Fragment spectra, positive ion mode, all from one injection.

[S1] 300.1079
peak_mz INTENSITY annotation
70.065 0.12 C4H8N+
85.028 0.04 C4H5O2+
86.096 0.02
107.049 0.02
124.076 0.18 C7H10NO+
125.060 0.03
130.050 0.04 C5H8NO3+
134.096 0.04
135.044 0.04
141.103 0.03
148.076 0.04
152.071 0.42 C8H10NO2+
162.091 0.36 C10H12NO+
170.081 0.04
180.102 0.07 C10H14NO2+
190.086 0.75 C11H12NO2+
208.097 1.00 C11H14NO3+ loss of C2H4O4
218.081 0.06 C12H12NO3+ loss of CH6O4
236.092 0.44 C12H14NO4+ loss of CH2O2 + H2O
254.102 0.23 C12H16NO5+ loss of CH2O2
264.086 0.03
282.097 0.04
Assignment: Ion C13H18NO7+, likely [M+H]+ of C13H17NO7; structure open. Class: Carboxylic acids and derivatives. Confidence 0.93. Eluted at 171 s.

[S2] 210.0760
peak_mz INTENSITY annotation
57.033 0.07 C3H5O+
80.049 1.00 C5H6N+
85.028 0.38 C4H5O2+
105.057 0.08
106.065 0.07 C7H8N+
118.065 0.68 C8H8N+ loss of C2H4O4
134.060 0.08 C8H8NO+ loss of C2H4O3
136.076 0.04
146.060 0.04 C9H8NO+ loss of CH2O2 + H2O
164.071 0.11 C9H10NO2+ loss of CH2O2
180.066 0.04 C9H10NO3+ loss of CH2O
210.077 0.02 precursor
Assignment: Composition C10H12NO4+; not identified further. Confidence 1.00. Eluted at 163 s.

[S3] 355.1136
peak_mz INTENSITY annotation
84.044 0.07 C4H6NO+
96.044 0.23 C5H6NO+
122.861 0.04
130.050 0.10 C5H8NO3+
134.060 1.00 C8H8NO+
135.044 0.07 C8H7O2+
162.055 0.56 C9H8NO2+
164.987 0.12
180.066 0.41 C9H10NO3+
193.020 0.06
208.060 0.26 C10H10NO4+
221.013 0.13
225.087 0.12 C10H13N2O4+
309.110 0.13
Assignment: Ion formula probably C15H19N2O8+. Confidence 0.63. Eluted at 164 s.

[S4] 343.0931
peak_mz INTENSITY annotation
112.944 0.05
145.037 0.05 C6H6N2NaO+
169.984 0.05
194.042 0.14 C7H9NNaO4+
212.030 0.08
212.053 1.00 C7H11NNaO5+
343.094 0.29 precursor
Assignment: Ion C12H20N2NaO6S+, likely [M+Na]+ of C12H20N2O6S; structure open. Class: Carboxylic acids and derivatives. Confidence 0.95. Eluted at 162 s.
Possible structures for C12H20N2O6S [M+Na]+ (probability): CSCCC(NC(=O)CCC(NC(C)=O)C(=O)O)C(=O)O (in silico) 0.20 | CSCCC(NC(=O)C(CCC(=O)O)NC(C)=O)C(=O)O (in silico) 0.03 | none of these 0.77

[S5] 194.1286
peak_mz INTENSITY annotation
58.065 0.18 C3H8N+
80.049 0.03
81.033 0.02
107.049 0.10 C7H7O+ loss of C3H9N3
135.044 0.31
135.092 0.04 C8H11N2+ loss of C2H5NO
139.086 0.03
149.107 1.00 C9H13N2+ loss of CH3NO
177.102 0.19 C10H13N2O+ loss of NH3
Assignment: Ion C10H16N3O+, likely [M+H]+ of C10H15N3O; structure open. Confidence 0.92. Eluted at 163 s.

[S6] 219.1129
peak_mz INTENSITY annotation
72.937 0.05
87.044 0.14 C4H7O2+
93.069 0.06 C7H9+
97.087 0.04
105.069 0.04 C8H9+
113.026 0.05
133.076 1.00 C8H9N2+ loss of C4H6O2
133.101 0.07 C10H13+ loss of C2H2N2O2
194.006 0.04
219.113 0.61 precursor
Assignment: Composition C12H15N2O2+; not identified further. Class: Benzimidazoles. Confidence 0.97. Eluted at 165 s.
Possible structures for C12H14N2O2 [M+H]+ (probability): 4-(2-methylbenzimidazol-1-yl)butanoic acid, Cc1nc2ccccc2n1CCCC(=O)O 0.32 | 3-(2-methylbenzimidazol-1-yl)butanoic acid, Cc1nc2ccccc2n1C(C)CC(=O)O 0.10 | 2-methyl-3-(2-methylbenzimidazol-1-yl)propanoic acid, Cc1nc2ccccc2n1CC(C)C(=O)O 0.06 | 2-methyl-2-(2-methylbenzimidazol-1-yl)propanoic acid, Cc1nc2ccccc2n1C(C)(C)C(=O)O 0.04 | none of these 0.48

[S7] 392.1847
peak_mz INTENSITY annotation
69.069 0.03
84.044 0.08 C4H6NO+
86.060 0.06 C4H8NO+
86.096 0.39 C5H12N+
102.055 0.04
104.053 0.28 C4H10NS+
114.055 0.03
122.060 0.06 C7H8NO+
130.050 0.09 C5H8NO3+
131.017 0.03
133.032 0.44 C5H9O2S+
149.023 0.05 C8H5O3+
150.058 1.00 C5H12NO2S+
168.066 0.10 C8H10NO3+
216.069 0.11 C9H14NO3S+
262.074 0.04 C10H16NO5S+
279.102 0.37
298.177 0.03
367.411 0.02
Assignment: Ion C16H30N3O6S+, likely [M+H]+ of C16H29N3O6S; structure open. Class: Carboxylic acids and derivatives. Confidence 1.00. Eluted at 172 s.
Possible structures for C16H29N3O6S [M+H]+ (probability): CCC(C)C(N)C(=O)NC(CCC(=O)NC(CCSC)C(=O)O)C(=O)O (in silico) 0.08 | CSCCC(NC(=O)CCC(NC(=O)C(N)CC(C)C)C(=O)O)C(=O)O (in silico) 0.06 | none of these 0.86

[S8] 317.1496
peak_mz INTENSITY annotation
70.065 0.03
72.080 0.14 C4H10N+
85.028 0.17 C4H5O2+
91.054 0.24 C7H7+
109.076 0.04
111.055 0.03
130.086 0.07 C6H12NO2+
131.033 0.03
186.113 0.04
187.123 1.00 C12H15N2+
278.038 0.04
317.150 0.44 precursor
Assignment: Ion C17H21N2O4+, likely [M+H]+ of C17H20N2O4; structure open. Confidence 0.77. Eluted at 172 s.

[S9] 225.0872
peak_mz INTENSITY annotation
68.049 0.04 C4H6N+
70.065 0.04 C4H8N+
71.898 0.03
84.044 0.24 C4H6NO+
86.060 0.19 C4H8NO+
86.096 0.06
96.044 0.04 C5H6NO+
100.112 0.05
107.060 0.04 C6H7N2+
121.076 0.20 C7H9N2+
122.084 0.04
133.076 0.65 C8H9N2+ loss of C2H4O4
134.084 0.28 C8H10N2+•
135.091 0.05 C8H11N2+ loss of C2H2O4
145.076 0.05 C9H9N2+ loss of CH4O4
147.055 0.22 C8H7N2O+ loss of C2H6O3
161.071 0.80 C9H9N2O+ loss of CH2O2 + H2O
166.074 0.10 C8H10N2O2+•
179.082 0.75 C9H11N2O2+ loss of CH2O2
180.089 0.39 C9H12N2O2+•
189.067 0.05
197.093 0.04
207.076 0.09 C10H11N2O3+ loss of H2O
212.783 0.04
225.087 1.00 precursor
Assignment: Ion C10H13N2O4+, likely [M+H]+ of C10H12N2O4; structure open. Confidence 0.90. Eluted at 167 s.
Possible structures for C10H12N2O4 [M+H]+ (probability): 3-[5-(2-carboxyethyl)pyrazin-2-yl]propanoic acid, O=C(O)CCc1cnc(CCC(=O)O)cn1 0.41 | none of these 0.59

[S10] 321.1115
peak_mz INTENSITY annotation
61.010 0.06 C2H5S+
84.044 0.30 C4H6NO+
86.059 0.02
102.055 0.03
104.053 0.23 C4H10NS+
122.060 0.08 C7H8NO+
130.050 1.00 C5H8NO3+
131.016 0.03
133.032 0.17 C5H9O2S+
150.058 0.20 C5H12NO2S+
168.065 0.13 C8H10NO3+
170.064 0.03
172.061 0.02
216.069 0.09 C9H14NO3S+
Assignment: Ion C12H21N2O6S+, likely [M+H]+ of C12H20N2O6S; structure open. Class: Carboxylic acids and derivatives. Confidence 1.00. Eluted at 162 s.
Possible structures for C12H20N2O6S [M+H]+ (probability): CSCCC(NC(=O)CCC(NC(C)=O)C(=O)O)C(=O)O (in silico) 0.22 | none of these 0.78

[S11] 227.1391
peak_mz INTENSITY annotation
55.054 0.04
58.065 0.04 C3H8N+
67.054 0.03 C5H7+
68.049 0.37 C4H6N+
69.070 0.04 C5H9+
70.065 0.12 C4H8N+
72.044 0.04 C3H6NO+
80.049 0.03 C5H6N+
81.069 0.02 C6H9+
84.044 0.03
86.060 0.64 C4H8NO+
86.096 1.00 C5H12N+
90.016 0.02
95.085 0.03
100.112 0.07
114.055 0.22 C5H8NO2+
114.091 0.06 C6H12NO+
124.112 0.05 C8H14N+
125.071 0.03
136.111 0.04
140.986 0.05
152.986 0.06
153.138 0.06 C9H17N2+ loss of C2H2O3
181.133 0.05 C10H17N2O+ loss of CH2O2
183.152 0.02
197.013 0.02
199.145 0.03
227.139 0.11 precursor
Assignment: Level 3: C11H18N2O3 | [M+H]+ | cyclo(L-Leu-L-4-Hyp) or isomer | CC(C)CC1NC(=O)C2CC(O)CN2C1=O. Class: Carboxylic acids and derivatives. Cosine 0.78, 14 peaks. Eluted at 166 s.

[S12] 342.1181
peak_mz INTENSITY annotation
84.044 0.22 C4H6NO+
97.029 0.06 C5H5O2+
99.044 0.10 C5H7O2+
110.059 0.06 C6H8NO+
139.039 0.07 C7H7O3+
141.054 0.07 C7H9O3+
156.065 0.43 C7H10NO3+
174.076 0.07 C7H12NO4+
194.080 0.10 C10H12NO3+
195.065 1.00 C10H11O4+
232.097 0.08
296.111 0.06
318.153 0.06
Assignment: Composition C15H20NO8+; not identified further. Class: Carboxylic acids and derivatives. Confidence 0.99. Eluted at 172 s.

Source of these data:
Organism: Amycolatopsis japonicum
Mass spectrometer: Orbitrap ID-X
Preparation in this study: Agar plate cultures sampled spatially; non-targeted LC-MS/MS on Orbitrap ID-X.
This injection: genotype: EDDS gene deletion mutant; setting: agar plate
Dataset: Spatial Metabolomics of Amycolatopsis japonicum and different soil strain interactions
